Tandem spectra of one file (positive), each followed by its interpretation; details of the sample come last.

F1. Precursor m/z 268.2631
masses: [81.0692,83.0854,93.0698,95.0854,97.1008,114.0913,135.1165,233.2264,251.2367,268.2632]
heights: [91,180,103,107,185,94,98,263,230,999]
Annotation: Composition C17H34NO+; not identified further. Elutes at 14.1 min.
Peaks:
81.0692 = C6H9+
83.0854 = C6H11+
93.0698 = C7H9+
95.0854 = C7H11+
97.1008 = C7H13+
114.0913 = C6H12NO+
135.1165 = C10H15+
233.2264 = C17H29+ (loss of H2O + NH3)
251.2367 = C17H31O+ (loss of NH3)
268.2632 = precursor

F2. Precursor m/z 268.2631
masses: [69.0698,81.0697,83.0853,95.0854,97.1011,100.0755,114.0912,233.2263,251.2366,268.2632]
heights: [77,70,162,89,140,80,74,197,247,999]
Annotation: Composition C17H34NO+; not identified further. Elutes at 14.1 min.
Peaks:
69.0698 = C5H9+
81.0697 = C6H9+
83.0853 = C6H11+
95.0854 = C7H11+
97.1011 = C7H13+
100.0755 = C5H10NO+
114.0912 = C6H12NO+
233.2263 = C17H29+ (loss of H2O + NH3)
251.2366 = C17H31O+ (loss of NH3)
268.2632 = precursor

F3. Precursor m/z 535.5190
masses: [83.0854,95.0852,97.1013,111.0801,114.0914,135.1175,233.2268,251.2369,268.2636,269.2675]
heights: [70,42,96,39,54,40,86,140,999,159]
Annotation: Composition C34H67N2O2+; not identified further. Class: Fatty Acyls. Elutes at 14.1 min.
Peaks:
83.0854 = C6H11+
95.0852 = C7H11+
97.1013 = C7H13+
114.0914 = C6H12NO+
135.1175 = C10H15+
233.2268 = C17H29+
251.2369 = C17H31O+
268.2636 = C17H34NO+

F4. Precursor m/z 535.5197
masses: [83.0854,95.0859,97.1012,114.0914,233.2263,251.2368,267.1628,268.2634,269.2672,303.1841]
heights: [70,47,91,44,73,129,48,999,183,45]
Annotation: Composition C34H67N2O2+; not identified further. Elutes at 14.2 min.
Peaks:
83.0854 = C6H11+
95.0859 = C7H11+
97.1012 = C7H13+
114.0914 = C6H12NO+
233.2263 = C17H29+
251.2368 = C17H31O+
268.2634 = C17H34NO+

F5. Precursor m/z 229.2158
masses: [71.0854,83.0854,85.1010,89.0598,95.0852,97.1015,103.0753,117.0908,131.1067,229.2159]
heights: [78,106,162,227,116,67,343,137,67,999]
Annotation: Composition C14H29O2+; not identified further. Class: Fatty Acyls. Elutes at 14.2 min.
Peaks:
71.0854 = C5H11+
83.0854 = C6H11+
85.1010 = C6H13+
95.0852 = C7H11+
97.1015 = C7H13+
103.0753 = C5H11O2+
117.0908 = C6H13O2+
131.1067 = C7H15O2+ (loss of C7H14)
229.2159 = precursor

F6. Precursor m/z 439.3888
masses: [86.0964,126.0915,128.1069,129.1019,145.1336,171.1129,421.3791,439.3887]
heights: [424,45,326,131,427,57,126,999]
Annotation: Composition C26H51N2O3+; not identified further. Elutes at 14.2 min.
Peaks:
86.0964 = C5H12N+
126.0915 = C7H12NO+
128.1069 = C7H14NO+
129.1019 = C6H13N2O+
145.1336 = C7H17N2O+
171.1129 = C8H15N2O2+
421.3791 = C26H49N2O2+ (loss of H2O)
439.3887 = precursor

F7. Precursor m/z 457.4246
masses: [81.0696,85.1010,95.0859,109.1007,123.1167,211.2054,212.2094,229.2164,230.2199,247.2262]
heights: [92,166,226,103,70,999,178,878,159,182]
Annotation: Composition C28H57O4+; not identified further. Elutes at 14.2 min.
Peaks:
81.0696 = C6H9+
85.1010 = C6H13+
95.0859 = C7H11+
109.1007 = C8H13+
123.1167 = C9H15+
211.2054 = C14H27O+
229.2164 = C14H29O2+
247.2262 = C14H31O3+

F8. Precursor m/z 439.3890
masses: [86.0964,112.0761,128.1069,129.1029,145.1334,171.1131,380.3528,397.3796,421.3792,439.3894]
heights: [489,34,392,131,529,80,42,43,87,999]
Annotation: Composition C26H51N2O3+; not identified further. Elutes at 14.2 min.
Peaks:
86.0964 = C5H12N+
112.0761 = C6H10NO+
128.1069 = C7H14NO+
129.1029 = C6H13N2O+
145.1334 = C7H17N2O+
171.1131 = C8H15N2O2+
380.3528 = C24H46NO2+ (loss of C2H5NO)
397.3796 = C24H49N2O2+ (loss of C2H2O)
421.3792 = C26H49N2O2+ (loss of H2O)
439.3894 = precursor

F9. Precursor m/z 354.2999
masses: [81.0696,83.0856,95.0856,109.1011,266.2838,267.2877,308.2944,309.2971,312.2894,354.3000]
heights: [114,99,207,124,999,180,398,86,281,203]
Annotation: Ion C21H40NO3+, likely [M+H]+ of C21H39NO3; structure open. Elutes at 14.5 min.
Candidates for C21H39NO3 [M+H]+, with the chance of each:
CCCCCCCCC=CCCCCCCCC(NC(C)=O)C(=O)O (in silico), p=16%
other, p=84%
Peaks:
81.0696 = C6H9+
83.0856 = C6H11+
95.0856 = C7H11+
109.1011 = C8H13+
266.2838 = C18H36N+ (loss of C3H4O3)
308.2944 = C20H38NO+ (loss of CH2O2)
312.2894 = C19H38NO2+ (loss of C2H2O)
354.3000 = precursor

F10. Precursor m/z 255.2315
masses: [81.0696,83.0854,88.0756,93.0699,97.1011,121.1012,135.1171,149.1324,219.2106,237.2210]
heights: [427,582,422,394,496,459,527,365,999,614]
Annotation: Composition C16H31O2+; not identified further. Elutes at 14.6 min.
Peaks:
81.0696 = C6H9+
83.0854 = C6H11+
93.0699 = C7H9+
97.1011 = C7H13+
121.1012 = C9H13+
135.1171 = C10H15+
219.2106 = C16H27+ (loss of 2 H2O)
237.2210 = C16H29O+ (loss of H2O)

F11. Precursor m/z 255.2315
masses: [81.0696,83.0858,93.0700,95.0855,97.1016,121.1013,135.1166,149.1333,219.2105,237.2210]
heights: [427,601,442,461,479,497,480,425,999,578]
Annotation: Composition C16H31O2+; not identified further. Elutes at 14.6 min.
Peaks:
81.0696 = C6H9+
83.0858 = C6H11+
93.0700 = C7H9+
95.0855 = C7H11+
97.1016 = C7H13+
121.1013 = C9H13+
135.1166 = C10H15+
219.2105 = C16H27+ (loss of 2 H2O)
237.2210 = C16H29O+ (loss of H2O)

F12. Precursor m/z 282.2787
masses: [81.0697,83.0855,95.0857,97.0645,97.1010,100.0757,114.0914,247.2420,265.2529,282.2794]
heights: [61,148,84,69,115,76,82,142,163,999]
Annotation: FA 18:1 amide, C18H35NO, [M+H]+ (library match). Elutes at 14.8 min.
Peaks:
81.0697 = C6H9+
83.0855 = C6H11+
95.0857 = C7H11+
97.0645 = C6H9O+
97.1010 = C7H13+
100.0757 = C5H10NO+
114.0914 = C6H12NO+
247.2420 = C18H31+ (loss of H2O + NH3)
265.2529 = C18H33O+ (loss of NH3)
282.2794 = precursor

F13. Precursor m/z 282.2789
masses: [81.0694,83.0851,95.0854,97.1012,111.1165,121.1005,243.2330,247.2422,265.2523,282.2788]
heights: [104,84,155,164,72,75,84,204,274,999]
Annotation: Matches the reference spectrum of FA 18:1 amide: C18H35NO, ion [M+H]+. Elutes at 15.0 min.
Peaks:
81.0694 = C6H9+
83.0851 = C6H11+
95.0854 = C7H11+
97.1012 = C7H13+
111.1165 = C8H15+
121.1005 = C9H13+
247.2422 = C18H31+ (loss of H2O + NH3)
265.2523 = C18H33O+ (loss of NH3)
282.2788 = precursor

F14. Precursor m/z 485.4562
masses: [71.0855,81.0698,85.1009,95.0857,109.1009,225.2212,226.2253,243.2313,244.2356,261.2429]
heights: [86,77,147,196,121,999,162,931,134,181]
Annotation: Composition C30H61O4+; not identified further. Elutes at 15.0 min.
Peaks:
71.0855 = C5H11+
81.0698 = C6H9+
85.1009 = C6H13+
95.0857 = C7H11+
109.1009 = C8H13+
225.2212 = C15H29O+
243.2313 = C15H31O2+
261.2429 = C15H33O3+

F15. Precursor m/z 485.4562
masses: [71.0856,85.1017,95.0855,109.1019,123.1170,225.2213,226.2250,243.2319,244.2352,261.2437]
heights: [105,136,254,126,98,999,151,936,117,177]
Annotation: Composition C30H61O4+; not identified further. Elutes at 15.1 min.
Peaks:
71.0856 = C5H11+
85.1017 = C6H13+
95.0855 = C7H11+
109.1019 = C8H13+
123.1170 = C9H15+
225.2213 = C15H29O+
243.2319 = C15H31O2+
261.2437 = C15H33O3+

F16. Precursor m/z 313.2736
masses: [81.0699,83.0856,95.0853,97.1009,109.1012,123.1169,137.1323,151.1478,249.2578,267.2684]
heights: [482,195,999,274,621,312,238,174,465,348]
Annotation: Composition C19H37O3+; not identified further. Elutes at 15.2 min.
Peaks:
81.0699 = C6H9+
83.0856 = C6H11+
95.0853 = C7H11+
97.1009 = C7H13+
109.1012 = C8H13+
123.1169 = C9H15+
137.1323 = C10H17+
151.1478 = C11H19+
249.2578 = C18H33+ (loss of CH2O2 + H2O)
267.2684 = C18H35O+ (loss of CH2O2)

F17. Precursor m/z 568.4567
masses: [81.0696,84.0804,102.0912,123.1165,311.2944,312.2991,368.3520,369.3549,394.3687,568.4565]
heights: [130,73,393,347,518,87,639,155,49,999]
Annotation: Ion C33H62NO6+, likely [M+H]+ of C33H61NO6; structure open. Elutes at 15.3 min.
Candidates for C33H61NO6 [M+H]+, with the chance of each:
CCCCCCCCCCCCCCCCCC(=O)OCCN1C(C)(C)CC(OC(=O)CCC(=O)O)CC1(C)C (in silico), p=22%
other, p=78%
Peaks:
81.0696 = C6H9+
84.0804 = C5H10N+
102.0912 = C5H12NO+
123.1165 = C9H15+
311.2944 = C20H39O2+
368.3520 = C23H46NO2+
394.3687 = C25H48NO2+
568.4565 = precursor

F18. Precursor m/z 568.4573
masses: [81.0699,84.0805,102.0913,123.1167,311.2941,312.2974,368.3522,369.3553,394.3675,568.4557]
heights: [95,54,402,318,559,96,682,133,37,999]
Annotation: Ion C33H62NO6+, likely [M+H]+ of C33H61NO6; structure open. Class: Fatty Acyls. Elutes at 15.4 min.
Candidates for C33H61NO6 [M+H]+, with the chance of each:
CCCCCCCCCCCCCCCCCC(=O)OCCN1C(C)(C)CC(OC(=O)CCC(=O)O)CC1(C)C (in silico), p=22%
other, p=78%
Peaks:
81.0699 = C6H9+
84.0805 = C5H10N+
102.0913 = C5H12NO+
123.1167 = C9H15+
311.2941 = C20H39O2+
368.3522 = C23H46NO2+
394.3675 = C25H48NO2+
568.4557 = precursor

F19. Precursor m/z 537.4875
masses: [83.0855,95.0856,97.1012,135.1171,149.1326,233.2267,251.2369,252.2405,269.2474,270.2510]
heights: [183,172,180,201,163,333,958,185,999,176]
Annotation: Composition C34H65O4+; not identified further. Class: Fatty Acyls. Elutes at 15.5 min.
Peaks:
83.0855 = C6H11+
95.0856 = C7H11+
97.1012 = C7H13+
135.1171 = C10H15+
149.1326 = C11H17+
233.2267 = C17H29+
251.2369 = C17H31O+
269.2474 = C17H33O2+

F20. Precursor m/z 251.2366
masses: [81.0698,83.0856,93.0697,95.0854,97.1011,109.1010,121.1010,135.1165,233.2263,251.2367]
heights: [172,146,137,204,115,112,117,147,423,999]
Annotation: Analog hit: FA 18:1 | [M+H-H2O]+ | delta -14.0157 | -CH2. That gives C17H31O+. The formula is firmer than the structure. Co-elutes with F19, which gives this ion as a fragment: possibly formed in the source. Elutes at 15.5 min.
Peaks:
81.0698 = C6H9+
83.0856 = C6H11+
93.0697 = C7H9+
95.0854 = C7H11+
97.1011 = C7H13+
109.1010 = C8H13+
121.1010 = C9H13+
135.1165 = C10H15+
233.2263 = C17H29+ (loss of H2O)
251.2367 = precursor

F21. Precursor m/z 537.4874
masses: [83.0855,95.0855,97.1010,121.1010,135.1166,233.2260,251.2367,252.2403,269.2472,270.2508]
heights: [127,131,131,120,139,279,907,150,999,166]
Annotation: Composition C34H65O4+; not identified further. Class: Fatty Acyls. Elutes at 15.5 min.
Peaks:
83.0855 = C6H11+
95.0855 = C7H11+
97.1010 = C7H13+
121.1010 = C9H13+
135.1166 = C10H15+
233.2260 = C17H29+
251.2367 = C17H31O+
269.2472 = C17H33O2+

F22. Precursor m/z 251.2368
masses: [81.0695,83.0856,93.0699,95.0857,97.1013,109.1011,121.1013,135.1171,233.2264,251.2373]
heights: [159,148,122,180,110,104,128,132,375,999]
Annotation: Composition C17H31O+; not identified further. Elutes at 15.5 min.
Peaks:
81.0695 = C6H9+
83.0856 = C6H11+
93.0699 = C7H9+
95.0857 = C7H11+
97.1013 = C7H13+
109.1011 = C8H13+
121.1013 = C9H13+
135.1171 = C10H15+
233.2264 = C17H29+ (loss of H2O)
251.2373 = precursor

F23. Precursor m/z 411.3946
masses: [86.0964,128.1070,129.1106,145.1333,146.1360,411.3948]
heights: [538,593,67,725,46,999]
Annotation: Ion C25H51N2O2+, likely [M+H]+ of C25H50N2O2; structure open. Elutes at 15.6 min.
Candidates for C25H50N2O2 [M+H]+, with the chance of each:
CCCCCCCCCCCCCCCCCC(=O)NCCCCCNC(C)=O (in silico), p=21%
other, p=79%
Peaks:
86.0964 = C5H12N+
128.1070 = C7H14NO+
145.1333 = C7H17N2O+
411.3948 = precursor

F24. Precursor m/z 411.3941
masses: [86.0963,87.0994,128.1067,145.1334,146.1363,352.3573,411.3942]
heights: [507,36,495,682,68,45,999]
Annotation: Ion C25H51N2O2+, likely [M+H]+ of C25H50N2O2; structure open. Elutes at 15.6 min.
Candidates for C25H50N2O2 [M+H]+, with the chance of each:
CCCCCCCCCCCCCCCCCC(=O)NCCCCCNC(C)=O (in silico), p=21%
other, p=79%
Peaks:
86.0963 = C5H12N+
128.1067 = C7H14NO+
145.1334 = C7H17N2O+
352.3573 = C23H46NO+ (loss of C2H5NO)
411.3942 = precursor

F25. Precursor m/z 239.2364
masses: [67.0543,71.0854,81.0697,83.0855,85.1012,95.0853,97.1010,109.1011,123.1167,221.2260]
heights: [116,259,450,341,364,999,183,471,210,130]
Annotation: Composition C16H31O+; not identified further. Class: Fatty Acyls. May be an in-source fragment. Elutes at 15.8 min.
Peaks:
67.0543 = C5H7+
71.0854 = C5H11+
81.0697 = C6H9+
83.0855 = C6H11+
85.1012 = C6H13+
95.0853 = C7H11+
97.1010 = C7H13+
109.1011 = C8H13+
123.1167 = C9H15+
221.2260 = C16H29+ (loss of H2O)

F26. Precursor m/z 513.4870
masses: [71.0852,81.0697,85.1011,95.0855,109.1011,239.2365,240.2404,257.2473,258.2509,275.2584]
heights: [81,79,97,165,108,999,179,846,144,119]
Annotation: Composition C32H65O4+; not identified further. Elutes at 15.8 min.
Peaks:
71.0852 = C5H11+
81.0697 = C6H9+
85.1011 = C6H13+
95.0855 = C7H11+
109.1011 = C8H13+
239.2365 = C16H31O+
257.2473 = C16H33O2+
275.2584 = C16H35O3+

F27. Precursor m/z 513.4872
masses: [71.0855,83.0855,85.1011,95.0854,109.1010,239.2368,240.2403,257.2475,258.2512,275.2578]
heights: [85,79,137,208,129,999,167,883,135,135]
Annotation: Composition C32H65O4+; not identified further. Class: Fatty Acyls. Elutes at 15.8 min.
Peaks:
71.0855 = C5H11+
83.0855 = C6H11+
85.1011 = C6H13+
95.0854 = C7H11+
109.1010 = C8H13+
239.2368 = C16H31O+
257.2475 = C16H33O2+
275.2578 = C16H35O3+

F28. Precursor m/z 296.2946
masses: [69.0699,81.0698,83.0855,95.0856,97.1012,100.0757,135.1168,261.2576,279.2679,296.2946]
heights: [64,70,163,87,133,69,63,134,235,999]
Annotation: Composition C19H38NO+; not identified further. Elutes at 15.8 min.
Peaks:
69.0699 = C5H9+
81.0698 = C6H9+
83.0855 = C6H11+
95.0856 = C7H11+
97.1012 = C7H13+
100.0757 = C5H10NO+
135.1168 = C10H15+
261.2576 = C19H33+ (loss of H2O + NH3)
279.2679 = C19H35O+ (loss of NH3)
296.2946 = precursor

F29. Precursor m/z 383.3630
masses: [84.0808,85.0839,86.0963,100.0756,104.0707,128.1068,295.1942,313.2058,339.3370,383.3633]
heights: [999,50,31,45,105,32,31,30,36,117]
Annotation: Tentative composition C23H47N2O2+. Elutes at 15.9 min.
Peaks:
84.0808 = C5H10N+
100.0756 = C5H10NO+
104.0707 = C4H10NO2+
383.3633 = precursor

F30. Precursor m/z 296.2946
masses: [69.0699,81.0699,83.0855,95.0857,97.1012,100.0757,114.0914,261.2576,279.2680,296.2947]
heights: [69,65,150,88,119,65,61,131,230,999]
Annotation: Composition C19H38NO+; not identified further. Elutes at 15.9 min.
Peaks:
69.0699 = C5H9+
81.0699 = C6H9+
83.0855 = C6H11+
95.0857 = C7H11+
97.1012 = C7H13+
100.0757 = C5H10NO+
114.0914 = C6H12NO+
261.2576 = C19H33+ (loss of H2O + NH3)
279.2680 = C19H35O+ (loss of NH3)
296.2947 = precursor

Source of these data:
Source: Burkholderia
Instrument: impact
This injection: extract: ethyl acetate; time: 48 h; medium: LB; strain: Burkholderia cenocepacia K56-2
Dataset: Burkholderia trimethoprim LB
